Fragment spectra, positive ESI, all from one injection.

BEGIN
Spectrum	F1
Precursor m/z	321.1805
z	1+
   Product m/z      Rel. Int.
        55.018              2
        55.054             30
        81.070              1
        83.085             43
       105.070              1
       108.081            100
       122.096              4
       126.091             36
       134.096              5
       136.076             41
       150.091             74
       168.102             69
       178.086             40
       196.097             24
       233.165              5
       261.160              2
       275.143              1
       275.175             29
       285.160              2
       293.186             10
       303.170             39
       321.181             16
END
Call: Ion C17H25N2O4+, likely [M+H]+ of C17H24N2O4; structure open. Observed at 4.8 min.
Peak formulas, by exact mass: 55.054: C4H7+; 83.085: C6H11+; 108.081: C7H10N+; 126.091: C7H12NO+ loss of C10H13NO3; 134.096: C9H12N+ loss of C8H13NO4; 136.076: C8H10NO+ loss of C9H15NO3; 150.091: C9H12NO+ loss of C8H13NO3; 168.102: C9H14NO2+ loss of C8H11NO2; 178.086: C10H12NO2+ loss of C7H13NO2; 196.097: C10H14NO3+ loss of C7H11NO; 233.165: C14H21N2O+ loss of C3H4O3; 275.175: C16H23N2O2+ loss of CH2O2; 293.186: C16H25N2O3+ loss of CO; 303.170: C17H23N2O3+ loss of H2O; 321.181: precursor

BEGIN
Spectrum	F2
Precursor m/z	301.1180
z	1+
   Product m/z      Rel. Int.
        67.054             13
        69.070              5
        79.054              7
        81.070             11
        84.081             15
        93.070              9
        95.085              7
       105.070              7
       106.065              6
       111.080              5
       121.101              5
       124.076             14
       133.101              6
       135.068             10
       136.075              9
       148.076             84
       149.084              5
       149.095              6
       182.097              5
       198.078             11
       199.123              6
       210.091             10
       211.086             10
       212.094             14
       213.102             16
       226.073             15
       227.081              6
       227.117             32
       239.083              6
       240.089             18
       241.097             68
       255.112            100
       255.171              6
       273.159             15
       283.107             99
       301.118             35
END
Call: Ion formula probably C16H17N2O4+. May be an in-source fragment. Observed at 4.8 min.
Peak formulas, by exact mass: 67.054: C5H7+; 69.070: C5H9+; 79.054: C6H7+; 81.070: C6H9+; 84.081: C5H10N+; 93.070: C7H9+; 95.085: C7H11+; 105.070: C8H9+ loss of C8H8N2O4; 106.065: C7H8N+ loss of C9H9NO4; 111.080: C7H11O+ loss of C9H6N2O3; 121.101: C9H13+ loss of C7H4N2O4; 124.076: C7H10NO+ loss of C9H7NO3; 133.101: C10H13+ loss of C6H4N2O4; 136.075: C8H10NO+ loss of C8H7NO3; 148.076: C9H10NO+ loss of C7H7NO3; 149.095: C10H13O+ loss of C6H4N2O3; 182.097: C13H12N+ loss of C3H5NO4; 198.078: C12H10N2O+•; 199.123: C13H15N2+ loss of C3H2O4; 210.091: C14H12NO+ loss of C2H5NO3; 211.086: C13H11N2O+ loss of C3H6O3; 212.094: C13H12N2O+•; 213.102: C13H13N2O+ loss of C3H4O3; 226.073: C13H10N2O2+•; 227.081: C13H11N2O2+ loss of C3H6O2; 227.117: C14H15N2O+ loss of C2H2O3; 239.083: C14H11N2O2+ loss of C2H6O2; 240.089: C14H12N2O2+•; 241.097: C14H13N2O2+ loss of C2H4O2; 255.112: C15H15N2O2+ loss of CH2O2; 283.107: C16H15N2O3+ loss of H2O; 301.118: precursor

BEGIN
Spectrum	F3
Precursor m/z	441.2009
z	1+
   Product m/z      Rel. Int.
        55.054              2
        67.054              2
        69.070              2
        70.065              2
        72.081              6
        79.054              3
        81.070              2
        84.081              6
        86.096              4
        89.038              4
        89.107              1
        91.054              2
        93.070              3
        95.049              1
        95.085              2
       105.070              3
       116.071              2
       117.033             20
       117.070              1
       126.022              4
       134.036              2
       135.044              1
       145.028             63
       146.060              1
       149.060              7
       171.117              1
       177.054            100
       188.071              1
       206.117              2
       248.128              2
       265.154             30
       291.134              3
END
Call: Tentative: Diferuloyl putrescine (C24H28N2O6, [M+H]+), COc1cc(C=CC(=O)NCCCCNC(=O)C=Cc2ccc(O)c(OC)c2)ccc1O, or a close isomer. Belongs to Benzenoids > Phenols. Observed at 4.8 min.
Peak formulas, by exact mass: 117.033: C8H5O+; 145.028: C9H5O2+; 149.060: C9H9O2+; 177.054: C10H9O3+; 248.128: C14H18NO3+ loss of C10H11NO3; 265.154: C14H21N2O3+ loss of C10H8O3; 291.134: C15H19N2O4+ loss of C9H10O2

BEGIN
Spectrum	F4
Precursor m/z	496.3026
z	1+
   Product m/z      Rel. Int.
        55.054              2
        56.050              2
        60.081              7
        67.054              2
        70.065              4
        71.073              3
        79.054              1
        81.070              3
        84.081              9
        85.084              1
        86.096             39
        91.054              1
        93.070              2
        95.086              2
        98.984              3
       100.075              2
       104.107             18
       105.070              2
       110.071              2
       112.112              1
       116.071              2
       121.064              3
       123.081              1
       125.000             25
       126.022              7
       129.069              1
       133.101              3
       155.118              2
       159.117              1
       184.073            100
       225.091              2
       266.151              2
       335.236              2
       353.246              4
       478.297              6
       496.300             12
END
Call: Lipid PC 15:0 (C23H46NO8P, [M+H]+); chains and positions are not fixed. Observed at 4.8 min.
Peak formulas, by exact mass: 60.081: C3H10N+; 84.081: C5H10N+; 86.096: C5H12N+; 104.107: C5H14NO+; 125.000: C2H6O4P+; 184.073: C5H15NO4P+; 353.246: C17H38O5P+ loss of C6H9NO3; 496.300: precursor

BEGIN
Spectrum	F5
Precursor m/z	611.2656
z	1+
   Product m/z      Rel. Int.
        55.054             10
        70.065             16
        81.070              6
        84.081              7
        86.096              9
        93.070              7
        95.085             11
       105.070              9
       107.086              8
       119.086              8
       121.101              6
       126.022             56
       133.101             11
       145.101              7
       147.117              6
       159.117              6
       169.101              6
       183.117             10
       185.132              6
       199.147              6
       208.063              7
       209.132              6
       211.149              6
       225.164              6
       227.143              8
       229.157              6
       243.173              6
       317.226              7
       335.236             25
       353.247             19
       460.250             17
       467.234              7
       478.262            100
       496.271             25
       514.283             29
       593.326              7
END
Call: Ion C26H47N2O10S2+, likely [M+NH4]+ of C26H43NO10S2; structure open. Likely class: Steroids and steroid derivatives. Observed at 4.8 min.
Peak formulas, by exact mass: 55.054: C4H7+; 70.065: C4H8N+; 81.070: C6H9+; 84.081: C5H10N+; 86.096: C5H12N+; 93.070: C7H9+; 95.085: C7H11+; 105.070: C8H9+; 107.086: C8H11+; 119.086: C9H11+; 121.101: C9H13+; 126.022: C2H8NO3S+; 133.101: C10H13+; 145.101: C11H13+; 147.117: C11H15+; 159.117: C12H15+; 169.101: C13H13+; 183.117: C14H15+; 185.132: C14H17+; 199.147: C15H19+; 208.063: C7H14NO4S+; 211.149: C16H19+; 225.164: C17H21+; 227.143: C16H19O+; 229.157: C16H21O+; 243.173: C17H23O+; 460.250: C23H40O7S+•; 478.262: C22H40NO10+ loss of C4H7NS2; 514.283: C26H44NO7S+ loss of H3NO3S
Possible structures for C26H43NO10S2 [M+NH4]+ (probability): CC(CCC(=O)NCCS(=O)(=O)O)C1CCC2C3C(OS(=O)(=O)O)CC4CC(=O)CCC4(C)C3CC(O)C12C (in silico) 9%; Taurocholenate sulfate, CC(C=CC(=O)NCCS(=O)(=O)O)C1CCC2C3C(O)CC4CC(OS(=O)(=O)O)CCC4(C)C3CC(O)C12C 8%; CC(CCC(=O)NCCS(=O)(=O)O)C1CCC2C3C(O)CC4CC(=O)CCC4(C)C3CC(OS(=O)(=O)O)C12C (in silico) 5%; not listed 78%

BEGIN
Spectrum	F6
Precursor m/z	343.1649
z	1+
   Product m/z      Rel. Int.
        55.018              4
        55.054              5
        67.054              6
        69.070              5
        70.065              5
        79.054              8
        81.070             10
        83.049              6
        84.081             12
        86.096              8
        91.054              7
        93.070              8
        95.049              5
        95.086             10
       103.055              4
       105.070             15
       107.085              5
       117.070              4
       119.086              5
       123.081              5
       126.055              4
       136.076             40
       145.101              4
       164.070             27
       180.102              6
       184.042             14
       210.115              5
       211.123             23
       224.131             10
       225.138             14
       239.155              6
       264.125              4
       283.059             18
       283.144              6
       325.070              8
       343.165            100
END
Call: Composition C19H23N2O4+; not identified further. May be an in-source fragment. Observed at 4.8 min.
Peak formulas, by exact mass: 55.018: C3H3O+; 55.054: C4H7+; 67.054: C5H7+; 69.070: C5H9+; 70.065: C4H8N+; 79.054: C6H7+; 81.070: C6H9+; 83.049: C5H7O+; 84.081: C5H10N+; 86.096: C5H12N+; 91.054: C7H7+; 93.070: C7H9+; 95.049: C6H7O+; 95.086: C7H11+; 103.055: C8H7+; 105.070: C8H9+; 107.085: C8H11+; 117.070: C9H9+; 119.086: C9H11+; 123.081: C8H11O+; 126.055: C6H8NO2+; 136.076: C8H10NO+; 145.101: C11H13+ loss of C8H10N2O4; 164.070: C9H10NO2+ loss of C10H13NO2; 180.102: C10H14NO2+ loss of C9H9NO2; 210.115: C14H14N2+•; 211.123: C14H15N2+ loss of C5H8O4; 224.131: C15H16N2+•; 225.138: C15H17N2+ loss of C4H6O4; 239.155: C16H19N2+ loss of C3H4O4; 264.125: C17H16N2O+•; 283.144: C17H19N2O2+ loss of C2H4O2; 343.165: precursor

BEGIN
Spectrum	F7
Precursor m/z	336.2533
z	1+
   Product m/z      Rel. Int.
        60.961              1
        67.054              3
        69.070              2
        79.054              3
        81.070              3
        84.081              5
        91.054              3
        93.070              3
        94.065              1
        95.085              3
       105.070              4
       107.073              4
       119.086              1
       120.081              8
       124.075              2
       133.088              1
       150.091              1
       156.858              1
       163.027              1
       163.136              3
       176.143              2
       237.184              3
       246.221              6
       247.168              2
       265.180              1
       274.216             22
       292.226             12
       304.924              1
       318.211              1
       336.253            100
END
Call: Composition C20H34NO3+; not identified further. Observed at 4.8 min.
Peak formulas, by exact mass: 67.054: C5H7+; 69.070: C5H9+; 79.054: C6H7+; 81.070: C6H9+; 84.081: C5H10N+; 91.054: C7H7+; 93.070: C7H9+; 94.065: C6H8N+; 95.085: C7H11+; 105.070: C8H9+; 107.073: C7H9N+•; 119.086: C9H11+; 120.081: C8H10N+; 124.075: C7H10NO+; 150.091: C9H12NO+ loss of C11H22O2; 163.136: C11H17N+•; 176.143: C12H18N+ loss of C8H16O3; 237.184: C15H25O2+ loss of C5H9NO; 246.221: C17H28N+ loss of C3H6O3; 247.168: C16H23O2+ loss of C4H11NO; 265.180: C16H25O3+ loss of C4H9N; 274.216: C18H28NO+ loss of C2H6O2; 292.226: C18H30NO2+ loss of C2H4O; 336.253: precursor

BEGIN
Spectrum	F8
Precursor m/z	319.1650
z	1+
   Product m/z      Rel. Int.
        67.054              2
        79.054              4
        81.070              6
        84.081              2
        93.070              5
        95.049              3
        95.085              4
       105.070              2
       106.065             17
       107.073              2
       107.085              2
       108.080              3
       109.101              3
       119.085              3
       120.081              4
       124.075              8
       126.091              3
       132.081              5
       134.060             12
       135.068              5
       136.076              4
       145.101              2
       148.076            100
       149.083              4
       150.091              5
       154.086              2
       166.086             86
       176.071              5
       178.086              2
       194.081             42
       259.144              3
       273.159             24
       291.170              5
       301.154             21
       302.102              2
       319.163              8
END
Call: Ion C17H23N2O4+, likely [M+H]+ of C17H22N2O4; structure open. Observed at 4.8 min.
Peak formulas, by exact mass: 81.070: C6H9+; 93.070: C7H9+; 106.065: C7H8N+; 124.075: C7H10NO+ loss of C10H13NO3; 132.081: C9H10N+ loss of C8H13NO4; 134.060: C8H8NO+ loss of C9H15NO3; 136.076: C8H10NO+ loss of C9H13NO3; 148.076: C9H10NO+ loss of C8H13NO3; 150.091: C9H12NO+ loss of C8H11NO3; 166.086: C9H12NO2+ loss of C8H11NO2; 176.071: C10H10NO2+ loss of C7H13NO2; 194.081: C10H12NO3+ loss of C7H11NO; 273.159: C16H21N2O2+ loss of CH2O2; 291.170: C16H23N2O3+ loss of CO; 301.154: C17H21N2O3+ loss of H2O; 319.163: precursor

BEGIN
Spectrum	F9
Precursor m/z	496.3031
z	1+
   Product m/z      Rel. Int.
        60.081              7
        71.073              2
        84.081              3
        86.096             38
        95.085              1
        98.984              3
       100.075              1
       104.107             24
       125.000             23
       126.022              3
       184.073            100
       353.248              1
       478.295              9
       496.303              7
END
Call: Lipid PC 15:0 (C23H46NO8P, [M+H]+); chains and positions are not fixed. Observed at 4.9 min.
Peak formulas, by exact mass: 60.081: C3H10N+; 86.096: C5H12N+; 104.107: C5H14NO+; 125.000: C2H6O4P+; 184.073: C5H15NO4P+; 478.295: C23H45NO7P+ loss of H2O; 496.303: precursor

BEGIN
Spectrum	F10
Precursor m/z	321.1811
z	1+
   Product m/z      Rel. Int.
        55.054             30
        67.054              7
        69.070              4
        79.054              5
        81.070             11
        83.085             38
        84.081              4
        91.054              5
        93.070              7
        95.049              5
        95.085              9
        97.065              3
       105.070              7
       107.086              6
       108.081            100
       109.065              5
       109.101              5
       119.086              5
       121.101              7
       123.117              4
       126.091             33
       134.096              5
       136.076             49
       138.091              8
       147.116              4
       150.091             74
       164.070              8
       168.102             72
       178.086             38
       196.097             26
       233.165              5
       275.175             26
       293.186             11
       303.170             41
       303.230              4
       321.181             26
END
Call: Ion formula probably C17H25N2O4+. Observed at 4.9 min.
Peak formulas, by exact mass: 55.054: C4H7+; 67.054: C5H7+; 79.054: C6H7+; 81.070: C6H9+; 83.085: C6H11+; 84.081: C5H10N+; 91.054: C7H7+; 93.070: C7H9+; 95.049: C6H7O+; 95.085: C7H11+; 105.070: C8H9+; 107.086: C8H11+; 108.081: C7H10N+; 109.065: C7H9O+; 109.101: C8H13+; 119.086: C9H11+; 121.101: C9H13+; 126.091: C7H12NO+ loss of C10H13NO3; 134.096: C9H12N+ loss of C8H13NO4; 136.076: C8H10NO+ loss of C9H15NO3; 138.091: C8H12NO+ loss of C9H13NO3; 150.091: C9H12NO+ loss of C8H13NO3; 164.070: C9H10NO2+ loss of C8H15NO2; 168.102: C9H14NO2+ loss of C8H11NO2; 178.086: C10H12NO2+ loss of C7H13NO2; 196.097: C10H14NO3+ loss of C7H11NO; 233.165: C14H21N2O+ loss of C3H4O3; 275.175: C16H23N2O2+ loss of CH2O2; 293.186: C16H25N2O3+ loss of CO; 303.170: C17H23N2O3+ loss of H2O; 321.181: precursor

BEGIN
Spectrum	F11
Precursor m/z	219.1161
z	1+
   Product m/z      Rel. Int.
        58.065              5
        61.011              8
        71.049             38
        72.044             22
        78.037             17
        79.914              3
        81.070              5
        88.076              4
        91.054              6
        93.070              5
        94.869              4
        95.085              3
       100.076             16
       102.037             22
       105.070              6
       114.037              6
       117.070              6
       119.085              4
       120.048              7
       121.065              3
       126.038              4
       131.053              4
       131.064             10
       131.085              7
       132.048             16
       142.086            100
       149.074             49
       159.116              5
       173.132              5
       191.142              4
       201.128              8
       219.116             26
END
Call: Ion C9H19N2O2S+, likely [M+H]+ of C9H18N2O2S; structure open. Likely class: Carboxylic acids and derivatives. Observed at 4.9 min.
Peak formulas, by exact mass: 58.065: C3H8N+ loss of C6H11NO2S; 61.011: C2H5S+ loss of C7H14N2O2; 71.049: C4H7O+ loss of C5H12N2OS; 72.044: C3H6NO+ loss of C6H13NOS; 78.037: C2H8NS+ loss of C7H11NO2; 81.070: C6H9+ loss of C3H10N2O2S; 88.076: C4H10NO+ loss of C5H9NOS; 91.054: C7H7+ loss of C2H12N2O2S; 93.070: C7H9+ loss of C2H10N2O2S; 100.076: C5H10NO+ loss of C4H9NOS; 102.037: C4H8NS+ loss of C5H11NO2; 105.070: C8H9+ loss of CH10N2O2S; 114.037: C5H8NS+ loss of C4H11NO2; 117.070: C9H9+ loss of H10N2O2S; 120.048: C4H10NOS+ loss of C5H9NO; 131.064: C5H11N2S+ loss of C4H8O2; 132.048: C5H10NOS+ loss of C4H9NO; 142.086: C7H12NO2+ loss of C2H7NS; 149.074: C5H13N2OS+ loss of C4H6O; 219.116: precursor
Possible structures for C9H18N2O2S [M+H]+ (probability): CC(C)C(=O)NCCC(=O)NCCS (in silico) 16%; N-[3-oxo-3-(2-sulfanylethylamino)propyl]butanamide, CCCC(=O)NCCC(=O)NCCS 8%; not listed 76%

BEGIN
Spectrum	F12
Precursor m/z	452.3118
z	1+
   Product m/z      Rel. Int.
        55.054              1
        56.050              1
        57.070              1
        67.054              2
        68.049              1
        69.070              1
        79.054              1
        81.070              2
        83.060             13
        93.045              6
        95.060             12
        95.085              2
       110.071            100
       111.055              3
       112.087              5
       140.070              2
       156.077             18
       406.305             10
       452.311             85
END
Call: Ion C24H42N3O5+, likely [M+H]+ of C24H41N3O5; structure open. Likely class: Carboxylic acids and derivatives. Observed at 4.9 min.
Peak formulas, by exact mass: 83.060: C4H7N2+; 93.045: C5H5N2+; 95.060: C5H7N2+; 110.071: C5H8N3+; 112.087: C5H10N3+; 156.077: C6H10N3O2+; 406.305: C23H40N3O3+ loss of CH2O2; 452.311: precursor
Possible structures for C24H41N3O5 [M+H]+ (probability): O=C(O)CCCCCCCCCCCCCCCCC(=O)NC(Cc1cnc[nH]1)C(=O)O (in silico) 9%; O=C(CCCCCCCC1OC1CCCCCCCCO)NC(Cc1cnc[nH]1)C(=O)O (in silico) 5%; not listed 86%

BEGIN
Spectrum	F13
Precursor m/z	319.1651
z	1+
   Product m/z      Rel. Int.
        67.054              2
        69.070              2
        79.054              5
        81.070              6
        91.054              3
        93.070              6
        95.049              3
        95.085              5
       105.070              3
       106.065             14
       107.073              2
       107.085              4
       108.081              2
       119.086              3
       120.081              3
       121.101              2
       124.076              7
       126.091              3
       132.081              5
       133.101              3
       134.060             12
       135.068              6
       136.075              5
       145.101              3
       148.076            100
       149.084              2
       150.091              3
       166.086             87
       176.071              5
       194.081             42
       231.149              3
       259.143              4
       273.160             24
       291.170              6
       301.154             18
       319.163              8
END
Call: Ion C17H23N2O4+, likely [M+H]+ of C17H22N2O4; structure open. Observed at 4.9 min.
Peak formulas, by exact mass: 79.054: C6H7+; 81.070: C6H9+; 93.070: C7H9+; 95.085: C7H11+; 106.065: C7H8N+; 107.085: C8H11+; 124.076: C7H10NO+ loss of C10H13NO3; 132.081: C9H10N+ loss of C8H13NO4; 134.060: C8H8NO+ loss of C9H15NO3; 136.075: C8H10NO+ loss of C9H13NO3; 148.076: C9H10NO+ loss of C8H13NO3; 166.086: C9H12NO2+ loss of C8H11NO2; 176.071: C10H10NO2+ loss of C7H13NO2; 194.081: C10H12NO3+ loss of C7H11NO; 273.160: C16H21N2O2+ loss of CH2O2; 291.170: C16H23N2O3+ loss of CO; 301.154: C17H21N2O3+ loss of H2O; 319.163: precursor

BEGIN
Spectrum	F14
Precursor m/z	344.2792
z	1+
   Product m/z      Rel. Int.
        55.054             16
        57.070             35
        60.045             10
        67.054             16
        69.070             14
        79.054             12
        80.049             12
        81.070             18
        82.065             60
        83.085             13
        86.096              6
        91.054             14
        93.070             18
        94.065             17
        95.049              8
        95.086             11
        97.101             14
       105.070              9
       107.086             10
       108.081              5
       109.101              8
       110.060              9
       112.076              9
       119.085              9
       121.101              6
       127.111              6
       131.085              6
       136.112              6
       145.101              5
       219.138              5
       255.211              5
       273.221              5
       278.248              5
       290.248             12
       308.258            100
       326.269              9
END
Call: Composition C19H38NO4+; not identified further. Observed at 4.9 min.
Peak formulas, by exact mass: 55.054: C4H7+; 57.070: C4H9+; 60.045: C2H6NO+; 67.054: C5H7+; 69.070: C5H9+; 79.054: C6H7+; 80.049: C5H6N+; 81.070: C6H9+; 82.065: C5H8N+; 83.085: C6H11+; 86.096: C5H12N+; 91.054: C7H7+; 93.070: C7H9+; 94.065: C6H8N+; 95.049: C6H7O+; 95.086: C7H11+; 97.101: C7H13+; 105.070: C8H9+; 107.086: C8H11+; 108.081: C7H10N+; 109.101: C8H13+; 110.060: C6H8NO+; 112.076: C6H10NO+; 119.085: C9H11+; 121.101: C9H13+; 127.111: C8H15O+; 131.085: C10H11+; 136.112: C9H14N+; 145.101: C11H13+ loss of C8H25NO4; 255.211: C19H27+ loss of H11NO4; 273.221: C19H29O+ loss of H9NO3; 278.248: C18H32NO+ loss of CH6O3; 290.248: C19H32NO+ loss of 3 H2O; 308.258: C19H34NO2+ loss of 2 H2O; 326.269: C19H36NO3+ loss of H2O

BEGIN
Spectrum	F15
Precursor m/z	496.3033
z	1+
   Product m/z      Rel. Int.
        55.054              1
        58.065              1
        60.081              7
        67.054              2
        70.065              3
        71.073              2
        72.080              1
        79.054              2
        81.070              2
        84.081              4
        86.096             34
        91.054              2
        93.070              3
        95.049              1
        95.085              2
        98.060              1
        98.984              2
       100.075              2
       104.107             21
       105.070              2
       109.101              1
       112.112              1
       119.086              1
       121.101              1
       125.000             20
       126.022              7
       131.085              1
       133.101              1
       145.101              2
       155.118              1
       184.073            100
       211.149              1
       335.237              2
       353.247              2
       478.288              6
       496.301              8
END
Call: Lipid PC 15:0 (C23H46NO8P, [M+H]+); chains and positions are not fixed. Observed at 4.9 min.
Peak formulas, by exact mass: 60.081: C3H10N+; 84.081: C5H10N+; 86.096: C5H12N+; 104.107: C5H14NO+; 125.000: C2H6O4P+; 184.073: C5H15NO4P+; 496.301: precursor

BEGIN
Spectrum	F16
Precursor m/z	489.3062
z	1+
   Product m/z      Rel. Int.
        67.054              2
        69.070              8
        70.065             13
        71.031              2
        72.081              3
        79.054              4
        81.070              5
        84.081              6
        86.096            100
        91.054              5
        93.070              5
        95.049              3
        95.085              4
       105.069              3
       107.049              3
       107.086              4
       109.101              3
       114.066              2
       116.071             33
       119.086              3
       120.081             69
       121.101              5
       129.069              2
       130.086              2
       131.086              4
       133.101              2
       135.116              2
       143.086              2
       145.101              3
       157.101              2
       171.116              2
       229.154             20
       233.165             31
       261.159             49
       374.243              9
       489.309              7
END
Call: Ion C26H41N4O5+, likely [M+H]+ of C26H40N4O5; structure open. Likely class: Polypeptides. Observed at 4.9 min.
Peak formulas, by exact mass: 69.070: C5H9+; 70.065: C4H8N+; 79.054: C6H7+; 81.070: C6H9+; 84.081: C5H10N+; 86.096: C5H12N+; 91.054: C7H7+; 93.070: C7H9+; 95.085: C7H11+; 116.071: C5H10NO2+; 120.081: C8H10N+; 121.101: C9H13+; 229.154: C11H21N2O3+; 233.165: C14H21N2O+; 261.159: C15H21N2O2+; 374.243: C21H32N3O3+ loss of C5H9NO2; 489.309: precursor
Possible structures for C26H40N4O5 [M+H]+ (probability): CCC(C)C(N)C(=O)NC(Cc1ccccc1)C(=O)NC(C(=O)N1CCCC1C(=O)O)C(C)CC (in silico) 9%; CCC(C)C(N)C(=O)NC(Cc1ccccc1)C(=O)NC(CC(C)C)C(=O)N1CCCC1C(=O)O (in silico) 3%; CCC(C)C(NC(=O)C(Cc1ccccc1)NC(=O)C(N)CC(C)C)C(=O)N1CCCC1C(=O)O (in silico) 3%; not listed 85%

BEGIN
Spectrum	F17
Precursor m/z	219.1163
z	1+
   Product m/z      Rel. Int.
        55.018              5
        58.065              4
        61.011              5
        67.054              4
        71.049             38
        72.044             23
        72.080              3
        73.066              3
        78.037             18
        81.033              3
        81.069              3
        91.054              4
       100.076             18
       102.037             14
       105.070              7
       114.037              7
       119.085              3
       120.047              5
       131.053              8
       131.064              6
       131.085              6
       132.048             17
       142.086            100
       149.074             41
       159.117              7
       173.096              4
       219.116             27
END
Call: Ion C9H19N2O2S+, likely [M+H]+ of C9H18N2O2S; structure open. Likely class: Carboxylic acids and derivatives. Observed at 5.0 min.
Peak formulas, by exact mass: 55.018: C3H3O+ loss of C6H16N2OS; 61.011: C2H5S+ loss of C7H14N2O2; 71.049: C4H7O+ loss of C5H12N2OS; 72.044: C3H6NO+ loss of C6H13NOS; 78.037: C2H8NS+ loss of C7H11NO2; 91.054: C7H7+ loss of C2H12N2O2S; 100.076: C5H10NO+ loss of C4H9NOS; 102.037: C4H8NS+ loss of C5H11NO2; 105.070: C8H9+ loss of CH10N2O2S; 114.037: C5H8NS+ loss of C4H11NO2; 120.047: C4H10NOS+ loss of C5H9NO; 131.053: C6H11OS+ loss of C3H8N2O; 131.064: C5H11N2S+ loss of C4H8O2; 132.048: C5H10NOS+ loss of C4H9NO; 142.086: C7H12NO2+ loss of C2H7NS; 149.074: C5H13N2OS+ loss of C4H6O; 219.116: precursor
Possible structures for C9H18N2O2S [M+H]+ (probability): CC(C)C(=O)NCCC(=O)NCCS (in silico) 16%; N-[3-oxo-3-(2-sulfanylethylamino)propyl]butanamide, CCCC(=O)NCCC(=O)NCCS 8%; not listed 76%

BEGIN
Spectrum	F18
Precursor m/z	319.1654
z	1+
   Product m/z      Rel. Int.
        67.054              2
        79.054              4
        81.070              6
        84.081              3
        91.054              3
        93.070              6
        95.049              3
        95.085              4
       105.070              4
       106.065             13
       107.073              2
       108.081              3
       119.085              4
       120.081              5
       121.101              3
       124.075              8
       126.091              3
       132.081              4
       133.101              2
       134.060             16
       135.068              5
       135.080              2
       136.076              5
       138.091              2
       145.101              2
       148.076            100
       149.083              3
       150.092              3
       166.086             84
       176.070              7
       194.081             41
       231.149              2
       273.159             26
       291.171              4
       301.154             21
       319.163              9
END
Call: Ion C17H23N2O4+, likely [M+H]+ of C17H22N2O4; structure open. Observed at 5.0 min.
Peak formulas, by exact mass: 81.070: C6H9+; 93.070: C7H9+; 106.065: C7H8N+; 119.085: C9H11+; 120.081: C8H10N+ loss of C9H13NO4; 124.075: C7H10NO+ loss of C10H13NO3; 132.081: C9H10N+ loss of C8H13NO4; 134.060: C8H8NO+ loss of C9H15NO3; 136.076: C8H10NO+ loss of C9H13NO3; 148.076: C9H10NO+ loss of C8H13NO3; 166.086: C9H12NO2+ loss of C8H11NO2; 176.070: C10H10NO2+ loss of C7H13NO2; 194.081: C10H12NO3+ loss of C7H11NO; 273.159: C16H21N2O2+ loss of CH2O2; 291.171: C16H23N2O3+ loss of CO; 301.154: C17H21N2O3+ loss of H2O; 319.163: precursor

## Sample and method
Sample origin: Mus musculus
Acquired on: Q Exactive
This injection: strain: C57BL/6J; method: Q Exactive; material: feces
Dataset: Hyperglycemic Gut Antibiotic Resilience
MassIVE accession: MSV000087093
